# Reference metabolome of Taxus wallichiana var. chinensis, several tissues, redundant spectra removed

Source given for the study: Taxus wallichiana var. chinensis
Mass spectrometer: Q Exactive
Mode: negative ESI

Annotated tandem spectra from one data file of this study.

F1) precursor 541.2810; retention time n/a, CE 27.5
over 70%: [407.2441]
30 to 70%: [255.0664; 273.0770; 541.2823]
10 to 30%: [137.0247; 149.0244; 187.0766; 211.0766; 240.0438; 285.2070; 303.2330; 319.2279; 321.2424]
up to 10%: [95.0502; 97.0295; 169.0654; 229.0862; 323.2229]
Likely formula C31H42O8 ([M-H]-, ion C31H41O8-). (p = 0.99).
Peaks:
95.0502 = C6H7O-
97.0295 = C5H5O2-
137.0247 = C7H5O3-
149.0244 = C8H5O3-
169.0654 = C12H9O-
187.0766 = C12H11O2-
211.0766 = C14H11O2-
240.0438 = C14H8O4-•
255.0664 = C15H11O4-
273.0770 = C15H13O5-
285.2070 = C16H29O4-
303.2330 = C20H31O2-
319.2279 = C20H31O3-
323.2229 = C19H31O4-
407.2441 = C23H35O6-
541.2823 = precursor

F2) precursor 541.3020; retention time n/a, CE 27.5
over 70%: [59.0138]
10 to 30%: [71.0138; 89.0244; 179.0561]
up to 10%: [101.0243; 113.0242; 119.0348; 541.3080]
Ion formula C28H45O10-; adduct and structure open. (p = 0.99).
Peaks:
59.0138 = C2H3O2-
71.0138 = C3H3O2-
89.0244 = C3H5O3-
101.0243 = C4H5O3-
113.0242 = C5H5O3-
119.0348 = C4H7O4-
179.0561 = C6H11O6-
541.3080 = precursor

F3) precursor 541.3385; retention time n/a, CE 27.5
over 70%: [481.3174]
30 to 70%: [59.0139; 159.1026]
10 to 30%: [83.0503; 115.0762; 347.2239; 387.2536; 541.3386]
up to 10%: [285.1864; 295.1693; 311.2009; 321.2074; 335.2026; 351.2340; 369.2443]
Ion formula C29H49O9-; adduct and structure open. (p = 0.99).
Peaks:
59.0139 = C2H3O2-
83.0503 = C5H7O-
115.0762 = C6H11O2-
159.1026 = C8H15O3-
347.2239 = C21H31O4-
481.3174 = C27H45O7-
541.3386 = precursor

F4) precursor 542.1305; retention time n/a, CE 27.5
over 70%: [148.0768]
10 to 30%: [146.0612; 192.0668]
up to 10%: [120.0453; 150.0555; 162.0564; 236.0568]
Ion C26H24NO12-; neutral C26H25NO12, RDBE 15; structure open.
Peaks:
120.0453 = C7H6NO-
146.0612 = C9H8NO-
148.0768 = C9H10NO-
150.0555 = C8H8NO2-
192.0668 = C10H10NO3-
236.0568 = C11H10NO5-

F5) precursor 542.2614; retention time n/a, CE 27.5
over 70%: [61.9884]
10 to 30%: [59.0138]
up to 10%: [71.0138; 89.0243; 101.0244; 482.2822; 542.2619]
The ion is best explained as C26H40NO11-.
Peaks:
59.0138 = C2H3O2-
542.2619 = precursor

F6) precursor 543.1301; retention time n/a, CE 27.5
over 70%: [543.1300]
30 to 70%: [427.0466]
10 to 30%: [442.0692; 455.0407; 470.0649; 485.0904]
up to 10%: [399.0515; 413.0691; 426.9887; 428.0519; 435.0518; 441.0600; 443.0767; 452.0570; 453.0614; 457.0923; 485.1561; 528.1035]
Likely formula C30H24O10 ([M-H]-, ion C30H23O10-). (p = 0.97).
Peaks:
442.0692 = C25H14O8-•
443.0767 = C25H15O8-
470.0649 = C26H14O9-•
543.1300 = precursor
Candidates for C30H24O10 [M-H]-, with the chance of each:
24% Elsinochrome A, COc1c(O)c2c(=O)cc(OC)c3c4c(OC)cc(=O)c5c(O)c(OC)c6c(c(c1C(C(C)=O)C6C(C)=O)c23)c54
8% COc1c(O)c2c(=O)cc3c4c5c(cc(=O)c6c(O)c(OC)c(OC)c(c(c1OC)c24)c65)C(C(C)=O)C3C(C)=O
6% COc1cc2c3cc(OC)c(O)c4c(=O)c(OC)c5c(c6c(c(OC)c(=O)c(c1O)c26)C(C(C)=O)C5C(C)=O)c43
62% none of these

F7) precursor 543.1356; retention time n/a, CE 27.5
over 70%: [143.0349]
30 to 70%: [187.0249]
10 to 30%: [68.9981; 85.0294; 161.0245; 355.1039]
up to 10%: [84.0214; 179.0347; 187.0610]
Best ion formula, uncertain: C23H27O15-. (p = 0.77).
Peaks:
68.9981 = C3HO2-
85.0294 = C4H5O2-
143.0349 = C6H7O4-
161.0245 = C9H5O3-
187.0249 = C7H7O6-
355.1039 = C16H19O9-

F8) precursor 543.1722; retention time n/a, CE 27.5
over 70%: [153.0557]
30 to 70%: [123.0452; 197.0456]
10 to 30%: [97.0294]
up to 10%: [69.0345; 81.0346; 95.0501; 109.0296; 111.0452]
Ion formula C24H31O14-; adduct and structure open. (p = 0.98).
Peaks:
97.0294 = C5H5O2-
123.0452 = C7H7O2-
153.0557 = C8H9O3-
197.0456 = C9H9O5-

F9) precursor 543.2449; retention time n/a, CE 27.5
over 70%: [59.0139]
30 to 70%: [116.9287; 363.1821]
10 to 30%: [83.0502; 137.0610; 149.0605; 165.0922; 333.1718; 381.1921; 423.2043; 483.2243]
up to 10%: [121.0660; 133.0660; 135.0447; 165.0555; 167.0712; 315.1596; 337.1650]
Ion formula C26H39O12-; adduct and structure open. (p = 1.00).
Peaks:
59.0139 = C2H3O2-
83.0502 = C5H7O-
121.0660 = C8H9O-
133.0660 = C9H9O-
135.0447 = C8H7O2-
137.0610 = C8H9O2-
149.0605 = C9H9O2-
165.0555 = C9H9O3-
165.0922 = C10H13O2-
167.0712 = C9H11O3-
315.1596 = C19H23O4-
333.1718 = C19H25O5-
337.1650 = C18H25O6-
363.1821 = C20H27O6-
381.1921 = C20H29O7-
483.2243 = C24H35O10-
Candidates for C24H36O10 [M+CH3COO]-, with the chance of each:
18% CC(=O)OC1C(=O)C2(C)C(O)CC3OCC3(OC(C)=O)C2C(O)C2(O)CC(O)C(C)C1C2(C)C
82% none of these

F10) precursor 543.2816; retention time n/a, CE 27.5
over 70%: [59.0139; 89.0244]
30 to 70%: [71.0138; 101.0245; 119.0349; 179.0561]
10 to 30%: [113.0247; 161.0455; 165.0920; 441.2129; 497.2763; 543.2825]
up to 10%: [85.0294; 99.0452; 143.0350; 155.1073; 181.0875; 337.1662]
Best ion formula, uncertain: C27H43O11-. (p = 0.51).
Peaks:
59.0139 = C2H3O2-
71.0138 = C3H3O2-
89.0244 = C3H5O3-
101.0245 = C4H5O3-
113.0247 = C5H5O3-
119.0349 = C4H7O4-
143.0350 = C6H7O4-
161.0455 = C6H9O5-
165.0920 = C10H13O2-
179.0561 = C6H11O6-
441.2129 = C22H33O9-
497.2763 = C26H41O9-
543.2825 = precursor

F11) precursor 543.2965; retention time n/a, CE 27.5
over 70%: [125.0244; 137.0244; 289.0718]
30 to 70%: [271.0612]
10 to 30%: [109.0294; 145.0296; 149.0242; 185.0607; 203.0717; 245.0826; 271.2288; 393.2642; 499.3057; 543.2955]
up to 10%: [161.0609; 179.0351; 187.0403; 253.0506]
Likely formula C31H44O8 ([M-H]-, ion C31H43O8-). (p = 1.00).
Peaks:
109.0294 = C6H5O2-
125.0244 = C6H5O3-
137.0244 = C7H5O3-
145.0296 = C9H5O2-
149.0242 = C8H5O3-
161.0609 = C10H9O2-
179.0351 = C9H7O4-
185.0607 = C12H9O2-
187.0403 = C11H7O3-
203.0717 = C12H11O3-
245.0826 = C14H13O4-
253.0506 = C15H9O4-
271.0612 = C15H11O5-
271.2288 = C16H31O3-
289.0718 = C15H13O6-
393.2642 = C23H37O5-
499.3057 = C30H43O6-
543.2955 = precursor

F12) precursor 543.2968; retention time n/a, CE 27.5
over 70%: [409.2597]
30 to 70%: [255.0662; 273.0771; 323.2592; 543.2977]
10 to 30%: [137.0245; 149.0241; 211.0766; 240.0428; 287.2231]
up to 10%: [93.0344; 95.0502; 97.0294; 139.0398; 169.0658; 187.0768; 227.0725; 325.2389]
Likely formula C31H44O8 ([M-H]-, ion C31H43O8-). (p = 0.72).
Peaks:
93.0344 = C6H5O-
95.0502 = C6H7O-
97.0294 = C5H5O2-
137.0245 = C7H5O3-
139.0398 = C7H7O3-
149.0241 = C8H5O3-
169.0658 = C12H9O-
187.0768 = C12H11O2-
211.0766 = C14H11O2-
227.0725 = C14H11O3-
240.0428 = C14H8O4-•
255.0662 = C15H11O4-
273.0771 = C15H13O5-
287.2231 = C16H31O4-
323.2592 = C20H35O3-
325.2389 = C19H33O4-
409.2597 = C23H37O6-
543.2977 = precursor
